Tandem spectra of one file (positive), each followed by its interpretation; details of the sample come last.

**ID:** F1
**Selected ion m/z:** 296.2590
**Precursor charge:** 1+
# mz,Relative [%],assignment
170.171,4.6,
169.123,26.0,C10H17O2+
149.133,6.5,
135.117,26.2,C10H15+
123.117,9.0,C9H15+
121.101,27.2,C9H13+
119.085,5.7,C9H11+
109.101,36.1,C8H13+
107.085,24.0,C8H11+
97.101,6.0,C7H13+
97.065,5.9,C6H9O+
95.085,49.3,C7H11+
93.070,28.4,C7H9+
91.054,9.0,C7H7+
83.085,18.3,C6H11+
81.070,55.5,C6H9+
79.054,25.4,C6H7+
71.085,4.8,C5H11+
69.070,21.1,C5H9+
67.054,55.2,C5H7+
57.070,100.0,C4H9+
57.033,4.8,C3H5O+
//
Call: Composition C18H34NO2+; not identified further. RT = 12.2 min

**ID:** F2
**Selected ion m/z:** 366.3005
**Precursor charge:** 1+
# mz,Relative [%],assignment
348.292,4.6,
249.223,4.7,
133.102,6.3,
123.118,4.1,
119.086,7.0,C9H11+
109.102,4.3,C8H13+
95.086,15.7,C7H11+
93.070,6.6,C7H9+
81.070,16.1,C6H9+
79.055,4.4,C6H7+
72.081,100.0,C4H10N+
71.086,7.3,C5H11+
69.070,4.8,C5H9+
67.055,7.5,C5H7+
//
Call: Ion C22H40NO3+, likely [M+H]+ of C22H39NO3; structure open. RT = 12.2 min

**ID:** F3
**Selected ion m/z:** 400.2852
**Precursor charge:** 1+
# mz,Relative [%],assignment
400.286,22.9,C25H38NO3+ (precursor)
283.264,22.6,
165.091,8.0,C10H13O2+
163.076,19.9,C10H11O2+
149.060,12.8,C9H9O2+
147.081,6.9,C10H11O+
123.044,100.0,C7H7O2+
121.065,17.3,C8H9O+
107.049,12.3,C7H7O+
98.060,24.7,C5H8NO+
95.085,15.7,C7H11+
95.049,5.0,C6H7O+
89.060,10.5,
81.070,15.0,C6H9+
81.033,9.5,C5H5O+
79.054,5.8,C6H7+
73.028,8.3,C3H5O2+
72.081,38.3,C4H10N+
67.054,11.7,C5H7+
//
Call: Ion C25H38NO3+, likely [M+H]+ of C25H37NO3; structure open. RT = 12.4 min.
Candidates for C25H37NO3 [M+H]+, with the chance of each: O=C(C=CC=CCCCCCCCCCCc1ccc(O)c(O)c1)N1CCCC1 (in silico) 0.19; something else 0.81

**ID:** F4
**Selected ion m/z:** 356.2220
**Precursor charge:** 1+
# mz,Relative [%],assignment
356.222,21.8,C22H30NO3+ (precursor)
187.075,4.0,C12H11O2+
175.075,5.4,C11H11O2+
161.059,9.5,C10H9O2+
135.044,91.9,C8H7O2+
131.049,6.6,C9H7O+
126.091,11.8,C7H12NO+
98.060,59.3,C5H8NO+
84.080,100.0,C5H10N+
81.033,7.3,C5H5O+
72.080,28.4,C4H10N+
70.065,11.3,C4H8N+
//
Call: Composition C22H30NO3+; not identified further. Likely class: Benzodioxoles. RT = 12.4 min

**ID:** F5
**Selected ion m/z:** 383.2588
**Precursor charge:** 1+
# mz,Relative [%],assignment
203.143,26.6,C14H19O+
165.092,59.2,
161.097,29.9,C11H13O+
157.101,59.3,C12H13+
151.076,57.5,C9H11O2+
149.096,48.4,C10H13O+
147.081,42.6,C10H11O+
145.101,52.0,C11H13+
143.086,32.6,C11H11+
135.081,29.2,C9H11O+
133.101,39.6,C10H13+
131.086,40.9,C10H11+
123.081,35.7,C8H11O+
121.101,76.8,C9H13+
119.086,50.1,C9H11+
109.065,27.9,
107.086,57.4,C8H11+
105.070,62.1,C8H9+
95.085,41.7,C7H11+
95.049,31.0,
93.070,100.0,C7H9+
81.070,36.2,C6H9+
//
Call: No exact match. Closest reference: terpestacin, CC1=CCC2(C)C(=O)C(O)=C(C(C)CO)C2CC=C(C)C(O)CCC(C)=CCC1 ([M+H-H2O]+ 385.2737), shifted by -2.0157 (-H2). Ion formula C25H35O3+. The formula is firmer than the structure. RT = 12.5 min

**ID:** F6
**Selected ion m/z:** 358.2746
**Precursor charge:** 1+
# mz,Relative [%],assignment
358.274,40.8,C23H36NO2+ (precursor)
147.080,17.2,C10H11O+
135.044,7.1,C8H7O2+
133.064,14.3,C9H9O+
107.049,87.5,C7H7O+
98.060,7.3,C5H8NO+
72.080,100.0,C4H10N+
//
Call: Ion C23H36NO2+, likely [M+H]+ of C23H35NO2; structure open. RT = 12.5 min

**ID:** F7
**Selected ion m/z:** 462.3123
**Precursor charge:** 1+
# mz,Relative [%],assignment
406.250,31.1,
350.185,8.9,C21H24N3O2+
338.231,5.9,
338.187,100.0,C20H24N3O2+
334.254,20.6,C24H32N+
282.124,16.7,C16H16N3O2+
279.199,35.6,C20H25N+•
278.190,24.5,C20H24N+
270.124,51.5,C15H16N3O2+
266.191,57.1,C19H24N+
264.176,16.7,
236.144,5.4,
224.145,6.3,
212.143,10.0,C15H18N+
211.136,27.9,C15H17N+•
210.128,26.3,C15H16N+
198.128,80.4,C14H16N+
196.112,6.5,C14H14N+
171.091,4.3,C11H11N2+
130.065,14.5,C9H8N+
69.070,25.6,
//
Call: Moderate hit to echinulin, C=CC(C)(C)c1[nH]c2c(CC=C(C)C)cc(CC=C(C)C)cc2c1CC1NC(=O)C(C)NC1=O; C29H39N3O2 as [M+H]+. The formula is firmer than the structure. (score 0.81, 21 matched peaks). RT = 12.5 min

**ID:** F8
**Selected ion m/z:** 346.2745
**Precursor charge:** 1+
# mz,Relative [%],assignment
234.186,11.5,
163.112,7.5,C11H15O+
147.081,36.9,C10H11O+
145.101,10.7,C11H13+
133.101,14.6,C10H13+
131.086,8.6,C10H11+
121.101,9.5,C9H13+
119.085,74.0,C9H11+
117.070,7.6,C9H9+
113.096,14.8,C7H13O+
107.049,24.1,C7H7O+
98.060,38.4,C5H8NO+
95.085,17.3,C7H11+
93.070,9.9,C7H9+
91.054,31.4,C7H7+
85.101,58.8,C6H13+
81.070,13.3,C6H9+
79.054,12.6,C6H7+
72.081,100.0,C4H10N+
71.085,8.0,C5H11+
70.065,11.4,C4H8N+
67.054,8.9,C5H7+
//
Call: Ion C22H36NO2+, likely [M+H]+ of C22H35NO2; structure open. RT = 12.5 min

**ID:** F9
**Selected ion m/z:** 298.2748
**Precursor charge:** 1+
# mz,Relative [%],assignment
161.133,7.2,C12H17+
147.117,12.4,C11H15+
133.101,18.6,C10H13+
123.117,18.7,C9H15+
121.101,10.7,C9H13+
119.085,16.7,C9H11+
109.101,47.1,C8H13+
107.085,16.0,C8H11+
105.070,13.2,C8H9+
97.101,28.4,C7H13+
97.065,6.7,C6H9O+
95.085,91.7,C7H11+
93.070,19.0,C7H9+
91.054,11.8,C7H7+
85.101,11.5,C6H13+
83.085,41.0,C6H11+
81.070,100.0,C6H9+
79.054,14.1,C6H7+
71.085,45.3,C5H11+
69.070,59.8,C5H9+
67.054,60.5,C5H7+
57.070,70.8,C4H9+
//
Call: Composition C18H36NO2+; not identified further. RT = 12.6 min

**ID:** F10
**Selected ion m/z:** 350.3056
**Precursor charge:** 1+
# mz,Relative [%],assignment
332.295,27.5,C22H38NO+ (loss of H2O)
152.107,5.3,C9H14NO+
135.117,5.4,C10H15+
124.076,6.1,C7H10NO+
121.101,6.5,C9H13+
109.101,6.5,C8H13+
98.060,100.0,C5H8NO+
95.085,12.8,C7H11+
93.070,5.4,C7H9+
83.085,4.5,C6H11+
81.070,13.5,C6H9+
79.054,4.4,C6H7+
72.081,64.9,C4H10N+
70.065,12.8,C4H8N+
69.070,6.5,C5H9+
67.054,9.9,C5H7+
//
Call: Ion C22H40NO2+, likely [M+H]+ of C22H39NO2; structure open. RT = 12.6 min

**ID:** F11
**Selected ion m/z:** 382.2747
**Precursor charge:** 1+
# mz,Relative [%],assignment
382.275,17.2,C25H36NO2+ (precursor)
178.123,4.6,C11H16NO+
147.080,19.3,C10H11O+
133.065,13.3,C9H9O+
126.091,17.0,C7H12NO+
121.101,9.9,C9H13+
107.085,8.2,C8H11+
107.049,100.0,C7H7O+
98.060,85.5,C5H8NO+
95.085,4.7,C7H11+
93.070,8.7,C7H9+
81.070,7.1,C6H9+
81.033,4.5,C5H5O+
79.054,12.4,C6H7+
72.081,43.7,C4H10N+
70.065,12.1,C4H8N+
67.054,7.2,C5H7+
//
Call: Tentative composition C25H36NO2+. RT = 12.7 min

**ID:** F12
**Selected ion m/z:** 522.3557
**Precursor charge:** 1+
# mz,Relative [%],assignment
184.073,100.0,C5H15NO4P+
104.107,70.2,C5H14NO+
86.096,16.0,C5H12N+
//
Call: LPC 18:1, C26H52NO7P, [M+H]+; lysophosphatidylcholine by its class-specific fragments. RT = 12.8 min

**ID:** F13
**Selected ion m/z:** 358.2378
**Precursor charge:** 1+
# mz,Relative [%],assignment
358.238,12.8,C22H32NO3+ (precursor)
287.165,7.7,C18H23O3+ (loss of C4H9N)
175.076,4.2,C11H11O2+
161.060,5.8,C10H9O2+
137.060,8.3,C8H9O2+
135.044,43.6,C8H7O2+
98.060,7.4,C5H8NO+
84.081,100.0,C5H10N+
72.081,65.9,C4H10N+
70.065,5.8,C4H8N+
//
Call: Composition C22H32NO3+; not identified further. Likely class: Benzodioxoles. RT = 12.9 min

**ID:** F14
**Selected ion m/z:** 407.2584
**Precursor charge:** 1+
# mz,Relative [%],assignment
199.112,41.9,C14H15O+
177.091,32.1,C11H13O2+
171.117,53.2,C13H15+
169.101,35.2,C13H13+
165.091,44.3,C10H13O2+
161.096,32.6,C11H13O+
159.117,63.4,C12H15+
157.101,72.3,C12H13+
151.075,57.7,C9H11O2+
147.080,37.6,C10H11O+
145.101,100.0,C11H13+
143.086,54.8,C11H11+
133.101,32.7,C10H13+
131.086,37.1,C10H11+
121.065,31.1,C8H9O+
119.086,58.8,C9H11+
107.085,51.5,C8H11+
105.070,63.0,C8H9+
95.085,31.8,C7H11+
95.049,87.2,C6H7O+
93.070,62.6,C7H9+
81.070,50.2,C6H9+
//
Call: Tentative composition C27H35O3+. RT = 12.9 min

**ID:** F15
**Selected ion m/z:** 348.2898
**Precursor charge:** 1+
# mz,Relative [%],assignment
147.117,4.4,C11H15+
135.117,11.3,C10H15+
121.101,10.9,C9H13+
119.085,5.3,C9H11+
113.096,5.0,C7H13O+
107.085,4.4,C8H11+
95.085,9.2,C7H11+
93.070,10.9,C7H9+
85.101,18.7,C6H13+
81.070,6.6,C6H9+
79.054,7.1,C6H7+
72.081,100.0,C4H10N+
71.085,10.1,C5H11+
67.054,5.6,C5H7+
//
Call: Composition C22H38NO2+; not identified further. RT = 12.9 min

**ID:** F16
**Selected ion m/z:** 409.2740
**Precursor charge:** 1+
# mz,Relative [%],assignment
234.162,15.5,C15H22O2+•
165.091,38.4,C10H13O2+
159.117,19.9,C12H15+
157.101,27.3,C12H13+
151.075,24.0,C9H11O2+
149.096,16.5,C10H13O+
147.117,73.8,C11H15+
147.081,24.0,C10H11O+
145.101,51.8,C11H13+
133.101,20.5,C10H13+
131.085,20.3,C10H11+
121.101,16.8,C9H13+
121.065,16.9,C8H9O+
119.085,68.5,C9H11+
109.101,33.7,C8H13+
107.085,26.0,C8H11+
105.070,100.0,C8H9+
95.085,25.9,C7H11+
95.049,52.4,C6H7O+
93.070,39.3,C7H9+
91.054,17.5,C7H7+
81.070,29.1,C6H9+
//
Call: Ion C27H37O3+, likely [M+H]+ of C27H36O3; structure open. RT = 13.0 min.
Candidates for C27H36O3 [M+H]+, with the chance of each: Apo-10'-violaxanthal, CC(C=CC=O)=CC=CC=C(C)C=CC=C(C)C=CC12OC1(C)CC(O)CC2(C)C 0.23; CC(C=CC=O)=CC=CC=C(C)C=CC=C(C)C1C=C2C(C)(C)CC(O)CC2(C)O1 (in silico) 0.05; CC(=O)CCCC(C)(C)C(=O)C=CC(C)=CC=CC(C)=CC=CC=C(C)C=CC=O 0.03; something else 0.69

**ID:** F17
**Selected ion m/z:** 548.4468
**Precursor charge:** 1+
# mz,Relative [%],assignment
548.446,100.0,C37H58NO2+ (precursor)
428.388,26.7,C29H50NO+
260.898,3.1,
121.064,12.7,C8H9O+
107.912,2.9,
91.950,2.9,
//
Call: Composition C37H58NO2+; not identified further. RT = 13.0 min

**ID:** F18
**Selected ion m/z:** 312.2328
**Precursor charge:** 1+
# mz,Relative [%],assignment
312.233,42.5,C21H30NO+ (precursor)
157.101,11.5,C12H13+
152.107,7.8,C9H14NO+
145.101,6.9,C11H13+
143.085,15.6,C11H11+
141.070,5.9,C11H9+
131.085,24.0,C10H11+
129.070,10.1,C10H9+
124.075,10.3,C7H10NO+
117.070,43.0,C9H9+
105.069,8.9,C8H9+
98.060,79.2,C5H8NO+
95.085,10.1,C7H11+
95.049,7.0,C6H7O+
93.070,6.5,C7H9+
91.054,100.0,C7H7+
81.070,12.8,C6H9+
81.033,37.2,C5H5O+
79.054,13.3,C6H7+
72.080,59.5,C4H10N+
70.065,22.1,C4H8N+
67.054,14.0,C5H7+
//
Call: Ion C21H30NO+, likely [M+H]+ of C21H29NO; structure open. RT = 13.0 min.
Candidates for C21H29NO [M+H]+, with the chance of each: O=C(C=CC=CCCCCCCc1ccccc1)N1CCCC1 (in silico) 0.19; something else 0.81

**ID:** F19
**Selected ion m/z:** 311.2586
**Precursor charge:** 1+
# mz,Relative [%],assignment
135.116,4.3,C10H15+
121.101,13.8,C9H13+
109.101,5.4,C8H13+
107.085,8.3,C8H11+
97.101,38.5,C7H13+
97.065,11.0,C6H9O+
95.085,14.7,C7H11+
93.070,12.2,C7H9+
83.085,75.8,C6H11+
81.070,19.4,C6H9+
79.054,8.7,C6H7+
71.085,13.3,C5H11+
69.070,100.0,C5H9+
67.054,15.6,C5H7+
//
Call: Composition C19H35O3+; not identified further. RT = 13.1 min

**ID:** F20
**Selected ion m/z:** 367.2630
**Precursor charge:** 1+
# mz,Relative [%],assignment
183.117,25.5,C14H15+
173.133,30.9,C13H17+
171.117,33.3,C13H15+
161.096,50.7,C11H13O+
159.117,49.8,C12H15+
157.101,53.4,C12H13+
147.117,27.3,C11H15+
145.101,83.3,C11H13+
143.086,39.9,C11H11+
133.101,69.5,C10H13+
131.085,62.1,C10H11+
121.101,51.0,C9H13+
119.085,100.0,C9H11+
109.101,46.1,C8H13+
107.085,62.7,C8H11+
105.070,65.2,C8H9+
95.085,63.2,C7H11+
95.049,35.5,C6H7O+
93.070,67.0,C7H9+
91.054,27.9,C7H7+
81.070,49.9,C6H9+
67.054,26.8,C5H7+
//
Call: Composition C25H35O2+; not identified further. RT = 13.1 min.
Candidates, with the chance of each: CC(C=O)=CC=CC=C(C)C=CC=C(C)C=CC1C(C)=CC(O)CC1(C)C as [M+H]+ 0.19; CC(C=O)=CC=CC=C(C)C=CC=C(C)C=CC1(O)C(C)(C)CCCC1(C)O as [M+H-H2O]+ 0.08; something else 0.73

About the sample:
Species: Piper
Acquired on: Orbitrap ID-X
Preparation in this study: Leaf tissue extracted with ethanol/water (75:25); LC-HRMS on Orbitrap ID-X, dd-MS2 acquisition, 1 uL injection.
Sample metadata: material: leaf; method: LC-HRMS Orbitrap ID-X, dd-MS2, 1 uL injection; extract: ethanol/water 75:25
Project: Piper Plants LC-HRMS Screening
Accession: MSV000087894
